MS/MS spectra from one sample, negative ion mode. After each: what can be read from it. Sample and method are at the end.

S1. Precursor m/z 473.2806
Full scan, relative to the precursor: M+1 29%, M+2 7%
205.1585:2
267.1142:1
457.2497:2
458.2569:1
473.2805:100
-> Ion formula C28H42O4P-; adduct and structure open. Elutes at 2.1 min. Collision energy 35.
Annotated peaks: 473.2805: C28H42O4P- precursor; 457.2497: C27H38O4P- loss of CH4; 267.1142: C14H20O3P-; 205.1585: C14H21O-

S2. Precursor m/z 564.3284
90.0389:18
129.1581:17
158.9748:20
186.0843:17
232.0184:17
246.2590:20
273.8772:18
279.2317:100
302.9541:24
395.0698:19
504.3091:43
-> Lipid: LPC 18:2 (C26H50NO7P, [M+HCOO]-). Elutes at 2.3 min. Collision energy 35.
Annotated peaks: 504.3091: C25H47NO7P- loss of C2H4O2; 279.2317: C18H31O2-

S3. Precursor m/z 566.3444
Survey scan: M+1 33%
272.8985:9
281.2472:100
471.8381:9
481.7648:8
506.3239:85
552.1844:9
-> Fragments are those of a lysophosphatidylcholine. Mass fits LPC 18:1, C26H52NO7P, as [M+HCOO]-. Elutes at 2.5 min. Collision energy 35.
Annotated peaks: 506.3239: C25H49NO7P- loss of C2H4O2; 281.2472: C18H33O2-

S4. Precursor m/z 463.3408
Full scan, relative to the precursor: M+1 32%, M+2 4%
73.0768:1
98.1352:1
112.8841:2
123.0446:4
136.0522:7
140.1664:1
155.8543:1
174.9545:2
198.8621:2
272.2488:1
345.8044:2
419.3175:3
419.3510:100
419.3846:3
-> Ion formula C28H47O5-; adduct and structure open. Likely class: Prenol lipids. Elutes at 2.6 min. Collision energy 35.
Annotated peaks: 419.3510: C27H47O3- loss of CO2

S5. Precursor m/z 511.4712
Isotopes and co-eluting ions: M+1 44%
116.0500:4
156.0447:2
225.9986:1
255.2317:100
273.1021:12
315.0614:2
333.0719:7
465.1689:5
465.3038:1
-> Ion formula C32H63O4-; adduct and structure open. Elutes at 2.8 min. Collision energy 35.
Annotated peaks: 255.2317: C16H31O2-

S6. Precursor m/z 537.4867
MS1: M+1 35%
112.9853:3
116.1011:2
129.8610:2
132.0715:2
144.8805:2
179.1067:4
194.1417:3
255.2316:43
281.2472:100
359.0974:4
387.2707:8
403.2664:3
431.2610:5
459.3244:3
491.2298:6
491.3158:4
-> Ion formula C34H65O4-; adduct and structure open. Elutes at 2.9 min. Collision energy 35.
Annotated peaks: 281.2472: C18H33O2-; 255.2316: C16H31O2-

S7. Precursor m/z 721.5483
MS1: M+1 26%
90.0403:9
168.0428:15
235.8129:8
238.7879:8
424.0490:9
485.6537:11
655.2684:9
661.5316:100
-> [M+HCOO]- of SM 32:0;O2, C37H77N2O6P (rule-based lipid annotation). Elutes at 5.7 min. Collision energy 35.
Annotated peaks: 168.0428: C4H11NO4P-

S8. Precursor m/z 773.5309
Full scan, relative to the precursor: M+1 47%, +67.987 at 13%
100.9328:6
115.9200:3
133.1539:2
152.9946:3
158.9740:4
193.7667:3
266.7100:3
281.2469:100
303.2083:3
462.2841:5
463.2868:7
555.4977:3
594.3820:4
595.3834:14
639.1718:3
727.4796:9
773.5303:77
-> phosphatidylglycerol (or its isomer BMP); PG 18:1_18:1; C42H79O10P; [M-H]-. Elutes at 6.1 min. Collision energy 35.
Annotated peaks: 773.5303: C42H78O10P- precursor; 281.2469: C18H33O2-

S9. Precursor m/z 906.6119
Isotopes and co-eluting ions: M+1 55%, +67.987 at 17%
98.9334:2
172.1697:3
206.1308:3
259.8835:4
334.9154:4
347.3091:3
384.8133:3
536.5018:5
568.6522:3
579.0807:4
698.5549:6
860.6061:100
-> Ion formula C47H88NO15-; adduct and structure open. Elutes at 6.4 min. Collision energy 35.
Annotated peaks: 860.6061: C46H86NO13- loss of CH2O2; 698.5549: C40H76NO8-; 536.5018: C34H66NO3-

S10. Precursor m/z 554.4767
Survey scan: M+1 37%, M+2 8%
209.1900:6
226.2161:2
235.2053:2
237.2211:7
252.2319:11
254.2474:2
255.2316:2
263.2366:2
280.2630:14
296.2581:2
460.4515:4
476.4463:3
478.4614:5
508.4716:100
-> Ion formula C33H64NO5-; adduct and structure open. Likely class: Sphingolipids. Elutes at 6.8 min. Collision energy 35.
Annotated peaks: 508.4716: C32H62NO3- loss of CH2O2; 478.4614: C31H60NO2- loss of C2H4O3; 460.4515: C31H58NO- loss of C2H6O4; 280.2630: C18H34NO-; 252.2319: C16H30NO-; 237.2211: C16H29O-; 209.1900: C14H25O-

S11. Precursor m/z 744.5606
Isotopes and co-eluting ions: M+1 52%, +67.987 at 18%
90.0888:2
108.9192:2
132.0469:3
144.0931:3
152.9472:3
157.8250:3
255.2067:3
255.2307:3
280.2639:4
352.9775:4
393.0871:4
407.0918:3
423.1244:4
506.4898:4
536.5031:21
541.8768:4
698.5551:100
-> Ion formula C41H78NO10-; adduct and structure open. Likely class: Sphingolipids. Elutes at 6.8 min. Collision energy 35.
Annotated peaks: 698.5551: C40H76NO8- loss of CH2O2; 536.5031: C34H66NO3-; 506.4898: C33H64NO2-; 280.2639: C18H34NO-

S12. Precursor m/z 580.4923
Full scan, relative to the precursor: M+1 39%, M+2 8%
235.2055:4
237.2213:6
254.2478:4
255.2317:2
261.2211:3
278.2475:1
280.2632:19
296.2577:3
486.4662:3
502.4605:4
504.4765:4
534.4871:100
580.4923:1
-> Ion formula C35H66NO5-; adduct and structure open. Elutes at 6.9 min. Collision energy 35.
Annotated peaks: 580.4923: C35H66NO5- precursor; 534.4871: C34H64NO3- loss of CH2O2; 280.2632: C18H34NO-; 237.2213: C16H29O-; 235.2055: C16H27O-

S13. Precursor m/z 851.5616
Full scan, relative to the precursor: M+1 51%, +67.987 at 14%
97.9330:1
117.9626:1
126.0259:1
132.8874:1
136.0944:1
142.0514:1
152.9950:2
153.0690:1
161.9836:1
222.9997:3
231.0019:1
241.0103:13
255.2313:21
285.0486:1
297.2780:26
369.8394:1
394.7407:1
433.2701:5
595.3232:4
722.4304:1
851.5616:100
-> Fragments are those of a phosphatidylinositol. Mass fits PI 16:0_19:0, C44H85O13P, as [M-H]-. Branching and the place of the chain on the backbone are not determined. Elutes at 7.0 min. Collision energy 35.
Annotated peaks: 851.5616: C44H84O13P- precursor; 595.3232: C28H52O11P-; 297.2780: C19H37O2-; 255.2313: C16H31O2-; 241.0103: C6H10O8P-; 222.9997: C6H8O7P-; 152.9950: C3H6O5P-

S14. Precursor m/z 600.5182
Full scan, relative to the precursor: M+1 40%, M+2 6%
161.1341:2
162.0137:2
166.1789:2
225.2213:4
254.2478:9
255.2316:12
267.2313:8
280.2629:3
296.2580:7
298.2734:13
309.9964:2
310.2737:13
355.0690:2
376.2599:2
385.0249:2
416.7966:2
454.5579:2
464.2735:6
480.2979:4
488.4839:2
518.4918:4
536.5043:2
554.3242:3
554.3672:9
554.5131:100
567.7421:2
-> Ion formula C35H70NO6-; adduct and structure open. Elutes at 7.2 min. Collision energy 35.
Annotated peaks: 554.5131: C34H68NO4- loss of CH2O2; 518.4918: C34H64NO2- loss of CH6O4; 310.2737: C19H36NO2-; 298.2734: C18H36NO2-; 296.2580: C18H34NO2-; 267.2313: C17H31O2-; 255.2316: C16H31O2-; 254.2478: C16H32NO-

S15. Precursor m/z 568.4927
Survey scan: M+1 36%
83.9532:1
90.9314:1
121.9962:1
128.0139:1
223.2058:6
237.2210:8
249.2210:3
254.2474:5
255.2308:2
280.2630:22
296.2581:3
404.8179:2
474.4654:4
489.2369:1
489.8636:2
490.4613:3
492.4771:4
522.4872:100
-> Ion formula C34H66NO5-; adduct and structure open. Elutes at 7.2 min. Collision energy 35.
Annotated peaks: 522.4872: C33H64NO3- loss of CH2O2; 492.4771: C32H62NO2- loss of C2H4O3; 280.2630: C18H34NO-; 254.2474: C16H32NO-; 237.2210: C16H29O-; 223.2058: C15H27O-

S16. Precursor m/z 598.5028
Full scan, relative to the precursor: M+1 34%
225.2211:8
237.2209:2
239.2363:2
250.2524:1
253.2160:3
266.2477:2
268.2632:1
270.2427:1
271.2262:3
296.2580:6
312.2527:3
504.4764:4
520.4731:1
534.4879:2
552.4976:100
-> Ion formula C35H68NO6-; adduct and structure open. Elutes at 7.3 min. Collision energy 35.
Annotated peaks: 552.4976: C34H66NO4- loss of CH2O2; 296.2580: C18H34NO2-; 225.2211: C15H29O-

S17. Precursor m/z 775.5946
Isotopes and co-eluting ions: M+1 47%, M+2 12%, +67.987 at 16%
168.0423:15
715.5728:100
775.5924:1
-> [M+HCOO]- of SM 36:1;O2, C41H83N2O6P. Elutes at 7.5 min. Collision energy 35.
Annotated peaks: 775.5924: C42H84N2O8P- precursor; 715.5728: C40H80N2O6P- loss of C2H4O2; 168.0423: C4H11NO4P-

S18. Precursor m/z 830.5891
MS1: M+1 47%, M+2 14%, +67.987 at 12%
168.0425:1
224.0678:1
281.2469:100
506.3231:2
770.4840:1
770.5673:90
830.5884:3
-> Fragments are those of a phosphatidylcholine. Mass fits PC 18:1_18:1, C44H84NO8P, as [M+HCOO]-. Elutes at 7.5 min. Collision energy 35.
Annotated peaks: 830.5884: C45H85NO10P- precursor; 770.5673: C43H81NO8P- loss of C2H4O2; 281.2469: C18H33O2-

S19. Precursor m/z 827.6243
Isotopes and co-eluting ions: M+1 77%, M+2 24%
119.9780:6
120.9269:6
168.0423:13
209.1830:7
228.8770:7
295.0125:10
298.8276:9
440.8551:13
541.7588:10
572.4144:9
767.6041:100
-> Level 3: SM 40:3;O2 | C45H87N2O6P | [M+HCOO]-. Elutes at 7.5 min. Collision energy 35.
Annotated peaks: 767.6041: C44H84N2O6P- loss of C2H4O2; 168.0423: C4H11NO4P-

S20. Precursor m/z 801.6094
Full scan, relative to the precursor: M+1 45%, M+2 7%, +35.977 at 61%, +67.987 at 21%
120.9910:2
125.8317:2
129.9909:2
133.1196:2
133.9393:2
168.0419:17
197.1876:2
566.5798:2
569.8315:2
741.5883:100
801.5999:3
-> [M+HCOO]- of SM 38:2;O2, C43H85N2O6P (rule-based lipid annotation). Elutes at 7.6 min. Collision energy 35.
Annotated peaks: 741.5883: C42H82N2O6P- loss of C2H4O2; 168.0419: C4H11NO4P-

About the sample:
Organism or sample type: Homo sapiens
MS platform: Obitrap ID-X Tribrid
Study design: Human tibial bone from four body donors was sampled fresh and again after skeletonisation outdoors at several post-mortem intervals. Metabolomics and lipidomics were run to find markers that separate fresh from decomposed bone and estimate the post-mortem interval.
Method: HILIC, negative ESI, metabolomics
Clinical group: deceased body donor
Time: 834 days post-mortem
Material: tibial bone
Decomposition stage: Skeletonised
Project: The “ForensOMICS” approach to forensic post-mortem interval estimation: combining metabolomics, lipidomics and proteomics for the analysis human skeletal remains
